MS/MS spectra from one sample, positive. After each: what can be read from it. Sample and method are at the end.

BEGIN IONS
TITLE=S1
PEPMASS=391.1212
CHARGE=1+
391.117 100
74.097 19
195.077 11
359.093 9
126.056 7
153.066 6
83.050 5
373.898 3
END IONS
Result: Unknown. Observed at 79 s.

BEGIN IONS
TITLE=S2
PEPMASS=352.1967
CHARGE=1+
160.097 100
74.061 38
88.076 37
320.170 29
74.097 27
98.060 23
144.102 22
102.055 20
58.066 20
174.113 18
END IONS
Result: Ion C15H30NO8+, likely [M+H]+ of C15H29NO8; structure open. Class: Organooxygen compounds. Confidence 0.95. Observed at 79 s.
Peak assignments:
- 58.066 C3H8N+
- 74.061 C3H8NO+
- 74.097 C4H12N+
- 88.076 C4H10NO+
- 98.060 C5H8NO+
- 102.055 C4H8NO2+
- 144.102 C7H14NO2+
- 160.097 C7H14NO3+
- 174.113 C8H16NO3+

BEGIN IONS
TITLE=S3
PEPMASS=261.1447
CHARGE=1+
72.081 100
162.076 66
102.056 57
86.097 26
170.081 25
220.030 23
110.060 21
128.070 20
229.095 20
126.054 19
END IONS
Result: Ion C11H21N2O5+, likely [M+H]+ of C11H20N2O5; structure open. Class: Carboxylic acids and derivatives. Confidence 0.93. Observed at 80 s.
Peak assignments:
- 72.081 C4H10N+
- 86.097 C5H12N+
- 102.056 C4H8NO2+
- 110.060 C6H8NO+
- 128.070 C6H10NO2+
- 162.076 C6H12NO4+ (C5H9NO lost)
- 170.081 C8H12NO3+ (C3H9NO2 lost)
- 229.095 C10H15NO5+•

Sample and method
Source given for the study: environmental samples
MS platform: Q Exactive HF
Preparation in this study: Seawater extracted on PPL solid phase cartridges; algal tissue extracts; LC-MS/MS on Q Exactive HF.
Setting: kelp forest site 1
Material: seawater dissolved organic matter
Water position: Mid_water
Extract: PPL solid phase extraction
Dataset: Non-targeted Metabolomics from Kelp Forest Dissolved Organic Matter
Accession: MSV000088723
